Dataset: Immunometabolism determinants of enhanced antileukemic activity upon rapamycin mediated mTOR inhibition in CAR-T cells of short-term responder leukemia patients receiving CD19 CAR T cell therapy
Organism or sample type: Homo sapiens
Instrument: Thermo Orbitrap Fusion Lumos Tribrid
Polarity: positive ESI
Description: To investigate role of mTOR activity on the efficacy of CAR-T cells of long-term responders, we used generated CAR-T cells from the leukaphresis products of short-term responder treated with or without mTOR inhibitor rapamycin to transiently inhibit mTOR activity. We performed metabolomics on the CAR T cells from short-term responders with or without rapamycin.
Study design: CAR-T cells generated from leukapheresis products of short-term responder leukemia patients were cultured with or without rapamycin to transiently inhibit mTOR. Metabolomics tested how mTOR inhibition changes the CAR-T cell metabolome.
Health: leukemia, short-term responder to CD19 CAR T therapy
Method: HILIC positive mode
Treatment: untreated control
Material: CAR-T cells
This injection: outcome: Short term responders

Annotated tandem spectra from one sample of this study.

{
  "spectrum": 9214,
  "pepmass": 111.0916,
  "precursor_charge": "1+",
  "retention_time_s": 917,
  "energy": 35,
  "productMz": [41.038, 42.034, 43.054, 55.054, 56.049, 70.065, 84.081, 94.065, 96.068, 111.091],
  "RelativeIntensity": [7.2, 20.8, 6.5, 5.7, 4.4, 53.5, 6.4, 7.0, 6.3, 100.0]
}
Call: Composition C6H11N2+; not identified further. Confidence 1.00.
Fragment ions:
  m/z 111.091 C6H11N2+ (precursor)
  m/z 94.065 C6H8N+ (loss of NH3)
  m/z 84.081 C5H10N+ (loss of HCN)
  m/z 70.065 C4H8N+ (loss of C2H3N)
  m/z 56.049 C3H6N+ (loss of C3H5N)
  m/z 55.054 C4H7+ (loss of C2H4N2)
  m/z 43.054 C3H7+ (loss of C3H4N2)
  m/z 42.034 C2H4N+ (loss of C4H7N)
  m/z 41.038 C3H5+ (loss of C3H6N2)

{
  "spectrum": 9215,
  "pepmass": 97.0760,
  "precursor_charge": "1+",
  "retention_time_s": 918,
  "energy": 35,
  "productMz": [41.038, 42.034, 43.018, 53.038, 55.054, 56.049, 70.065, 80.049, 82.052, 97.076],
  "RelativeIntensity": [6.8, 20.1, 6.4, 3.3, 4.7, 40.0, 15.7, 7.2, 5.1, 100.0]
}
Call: Composition C5H9N2+; not identified further. Confidence 1.00.
Fragment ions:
  m/z 97.076 C5H9N2+ (precursor)
  m/z 80.049 C5H6N+ (loss of NH3)
  m/z 70.065 C4H8N+ (loss of HCN)
  m/z 56.049 C3H6N+ (loss of C2H3N)
  m/z 55.054 C4H7+ (loss of CH2N2)
  m/z 53.038 C4H5+ (loss of CH4N2)
  m/z 42.034 C2H4N+ (loss of C3H5N)
  m/z 41.038 C3H5+ (loss of C2H4N2)

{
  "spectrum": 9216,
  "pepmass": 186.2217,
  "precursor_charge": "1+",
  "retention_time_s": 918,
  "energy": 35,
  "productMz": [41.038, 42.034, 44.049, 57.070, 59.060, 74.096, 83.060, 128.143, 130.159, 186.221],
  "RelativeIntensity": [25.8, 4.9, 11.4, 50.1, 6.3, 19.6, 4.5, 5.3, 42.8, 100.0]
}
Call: Composition C12H28N+; not identified further. Likely class: Organonitrogen compounds. Confidence 1.00.
Fragment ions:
  m/z 186.221 C12H28N+ (precursor)
  m/z 130.159 C8H20N+ (loss of C4H8)
  m/z 128.143 C8H18N+ (loss of C4H10)
  m/z 74.096 C4H12N+ (loss of C8H16)
  m/z 57.070 C4H9+ (loss of C8H19N)
  m/z 44.049 C2H6N+ (loss of C10H22)
  m/z 41.038 C3H5+ (loss of C9H23N)

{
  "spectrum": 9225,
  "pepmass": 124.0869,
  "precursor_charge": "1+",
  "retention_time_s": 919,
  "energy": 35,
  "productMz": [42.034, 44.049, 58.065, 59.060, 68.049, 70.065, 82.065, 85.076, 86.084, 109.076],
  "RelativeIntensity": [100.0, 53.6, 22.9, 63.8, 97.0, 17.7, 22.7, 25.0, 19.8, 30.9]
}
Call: Composition C6H10N3+; not identified further. Confidence 0.98.
Fragment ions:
  m/z 85.076 C4H9N2+ (loss of C2HN)
  m/z 82.065 C5H8N+ (loss of CH2N2)
  m/z 70.065 C4H8N+ (loss of C2H2N2)
  m/z 68.049 C4H6N+ (loss of C2H4N2)
  m/z 59.060 C2H7N2+ (loss of C4H3N)
  m/z 58.065 C3H8N+ (loss of C3H2N2)
  m/z 44.049 C2H6N+ (loss of C4H4N2)
  m/z 42.034 C2H4N+ (loss of C4H6N2)

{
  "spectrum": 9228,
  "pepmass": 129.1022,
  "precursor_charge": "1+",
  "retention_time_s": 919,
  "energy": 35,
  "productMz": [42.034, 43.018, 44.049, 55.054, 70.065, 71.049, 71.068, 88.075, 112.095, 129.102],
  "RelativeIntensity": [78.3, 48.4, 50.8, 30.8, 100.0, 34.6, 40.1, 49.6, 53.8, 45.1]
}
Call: Composition C6H13N2O+; not identified further. Confidence 0.99.
Fragment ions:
  m/z 129.102 C6H13N2O+ (precursor)
  m/z 88.075 C4H10NO+ (loss of C2H3N)
  m/z 71.049 C4H7O+ (loss of C2H6N2)
  m/z 70.065 C4H8N+ (loss of C2H5NO)
  m/z 55.054 C4H7+ (loss of C2H6N2O)
  m/z 44.049 C2H6N+ (loss of C4H7NO)
  m/z 43.018 C2H3O+ (loss of C4H10N2)
  m/z 42.034 C2H4N+ (loss of C4H9NO)

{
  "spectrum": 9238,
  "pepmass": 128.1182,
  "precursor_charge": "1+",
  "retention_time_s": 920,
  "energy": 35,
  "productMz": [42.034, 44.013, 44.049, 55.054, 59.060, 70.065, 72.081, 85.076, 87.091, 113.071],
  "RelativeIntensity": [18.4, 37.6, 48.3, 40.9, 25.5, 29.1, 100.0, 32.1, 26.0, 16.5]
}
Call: Composition C6H14N3+; not identified further. Confidence 0.95.
Fragment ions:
  m/z 87.091 C4H11N2+ (loss of C2H3N)
  m/z 85.076 C4H9N2+ (loss of C2H5N)
  m/z 72.081 C4H10N+ (loss of C2H4N2)
  m/z 70.065 C4H8N+ (loss of C2H6N2)
  m/z 59.060 C2H7N2+ (loss of C4H7N)
  m/z 55.054 C4H7+ (loss of C2H7N3)
  m/z 44.049 C2H6N+ (loss of C4H8N2)
  m/z 42.034 C2H4N+ (loss of C4H10N2)
Structure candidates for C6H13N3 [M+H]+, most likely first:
  5-methyl-3-propan-2-yl-2,3-dihydro-1H-1,2,4-triazole, CC1=NC(C(C)C)NN1, p=0.16
  CC1=NC(C)C(C)NN1 (in silico), p=0.09
  something else, p=0.75

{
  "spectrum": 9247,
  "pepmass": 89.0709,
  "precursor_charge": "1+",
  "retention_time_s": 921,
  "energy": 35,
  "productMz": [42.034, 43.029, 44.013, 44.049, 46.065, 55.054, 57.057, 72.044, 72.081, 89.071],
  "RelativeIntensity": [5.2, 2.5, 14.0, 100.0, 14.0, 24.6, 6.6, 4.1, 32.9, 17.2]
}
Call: C3H9N2O+; most likely C3H8N2O as [M+H]+. No structure assigned. Confidence 0.99.
Fragment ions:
  m/z 89.071 C3H9N2O+ (precursor)
  m/z 72.044 C3H6NO+ (loss of NH3)
  m/z 46.065 C2H8N+ (loss of HNCO)
  m/z 44.049 C2H6N+ (loss of CH3NO)
  m/z 44.013 CH2NO+ (loss of C2H7N)
  m/z 42.034 C2H4N+ (loss of CH5NO)

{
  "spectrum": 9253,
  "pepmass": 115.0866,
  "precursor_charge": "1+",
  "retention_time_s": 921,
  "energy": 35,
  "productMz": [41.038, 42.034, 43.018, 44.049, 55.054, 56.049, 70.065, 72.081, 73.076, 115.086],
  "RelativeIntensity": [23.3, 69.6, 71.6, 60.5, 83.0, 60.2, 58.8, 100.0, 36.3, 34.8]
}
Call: C5H11N2O+; most likely C5H10N2O as [M+H]+. No structure assigned. Confidence 0.94.
Fragment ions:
  m/z 115.086 C5H11N2O+ (precursor)
  m/z 73.076 C3H9N2+ (loss of C2H2O)
  m/z 72.081 C4H10N+ (loss of HNCO)
  m/z 70.065 C4H8N+ (loss of CH3NO)
  m/z 56.049 C3H6N+ (loss of C2H5NO)
  m/z 55.054 C4H7+ (loss of CH4N2O)
  m/z 44.049 C2H6N+ (loss of C3H5NO)
  m/z 43.018 C2H3O+ (loss of C3H8N2)
  m/z 42.034 C2H4N+ (loss of C3H7NO)
  m/z 41.038 C3H5+ (loss of C2H6N2O)

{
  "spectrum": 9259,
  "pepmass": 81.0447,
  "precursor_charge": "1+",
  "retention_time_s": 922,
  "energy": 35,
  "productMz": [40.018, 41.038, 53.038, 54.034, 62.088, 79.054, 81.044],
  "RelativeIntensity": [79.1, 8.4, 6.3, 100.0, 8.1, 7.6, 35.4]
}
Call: Composition C4H5N2+; not identified further. Confidence 1.00.
Fragment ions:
  m/z 81.044 C4H5N2+ (precursor)
  m/z 54.034 C3H4N+ (loss of HCN)
  m/z 41.038 C3H5+ (loss of CN2)
  m/z 40.018 C2H2N+ (loss of C2H3N)

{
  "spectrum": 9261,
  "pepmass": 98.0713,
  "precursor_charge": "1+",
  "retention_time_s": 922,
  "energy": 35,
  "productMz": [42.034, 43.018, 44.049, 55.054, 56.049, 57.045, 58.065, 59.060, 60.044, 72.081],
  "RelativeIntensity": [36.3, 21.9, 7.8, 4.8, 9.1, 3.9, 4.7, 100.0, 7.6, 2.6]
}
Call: Ion formula probably C4H8N3+. Confidence 0.76.
Fragment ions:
  m/z 59.060 C2H7N2+ (loss of C2HN)
  m/z 58.065 C3H8N+ (loss of CN2)
  m/z 56.049 C3H6N+ (loss of CH2N2)
  m/z 44.049 C2H6N+ (loss of C2H2N2)
  m/z 42.034 C2H4N+ (loss of C2H4N2)

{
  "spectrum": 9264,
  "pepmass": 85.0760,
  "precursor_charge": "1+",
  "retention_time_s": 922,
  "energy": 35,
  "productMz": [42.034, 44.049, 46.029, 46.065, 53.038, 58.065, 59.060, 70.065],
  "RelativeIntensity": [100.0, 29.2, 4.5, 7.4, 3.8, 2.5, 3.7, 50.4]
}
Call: Composition C4H9N2+; not identified further. Confidence 0.96.
Fragment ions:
  m/z 46.065 C2H8N+ (loss of C2HN)
  m/z 44.049 C2H6N+ (loss of C2H3N)
  m/z 42.034 C2H4N+ (loss of C2H5N)

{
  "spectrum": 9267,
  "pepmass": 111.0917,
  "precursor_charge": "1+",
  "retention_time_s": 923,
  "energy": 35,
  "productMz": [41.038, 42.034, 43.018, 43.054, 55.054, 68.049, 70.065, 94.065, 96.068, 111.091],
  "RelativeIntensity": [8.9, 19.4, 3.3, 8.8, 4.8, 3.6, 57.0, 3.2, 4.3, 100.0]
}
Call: Composition C6H11N2+; not identified further. Confidence 1.00.
Fragment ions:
  m/z 111.091 C6H11N2+ (precursor)
  m/z 94.065 C6H8N+ (loss of NH3)
  m/z 70.065 C4H8N+ (loss of C2H3N)
  m/z 68.049 C4H6N+ (loss of C2H5N)
  m/z 55.054 C4H7+ (loss of C2H4N2)
  m/z 43.054 C3H7+ (loss of C3H4N2)
  m/z 42.034 C2H4N+ (loss of C4H7N)
  m/z 41.038 C3H5+ (loss of C3H6N2)

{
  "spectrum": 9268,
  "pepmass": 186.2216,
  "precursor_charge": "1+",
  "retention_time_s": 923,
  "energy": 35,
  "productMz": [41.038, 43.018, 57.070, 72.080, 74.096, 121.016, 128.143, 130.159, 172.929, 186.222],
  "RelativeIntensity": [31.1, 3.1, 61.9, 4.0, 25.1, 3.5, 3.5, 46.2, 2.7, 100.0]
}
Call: Composition C12H28N+; not identified further. Likely class: Organonitrogen compounds. Confidence 1.00.
Fragment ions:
  m/z 186.222 C12H28N+ (precursor)
  m/z 130.159 C8H20N+ (loss of C4H8)
  m/z 128.143 C8H18N+ (loss of C4H10)
  m/z 74.096 C4H12N+ (loss of C8H16)
  m/z 72.080 C4H10N+ (loss of C8H18)
  m/z 57.070 C4H9+ (loss of C8H19N)
  m/z 41.038 C3H5+ (loss of C9H23N)

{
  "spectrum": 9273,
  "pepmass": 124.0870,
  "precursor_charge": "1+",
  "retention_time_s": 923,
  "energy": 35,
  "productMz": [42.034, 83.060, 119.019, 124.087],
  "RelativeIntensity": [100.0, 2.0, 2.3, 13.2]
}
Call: Composition C6H10N3+; not identified further. Confidence 1.00.
Fragment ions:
  m/z 124.087 C6H10N3+ (precursor)
  m/z 42.034 C2H4N+ (loss of C4H6N2)
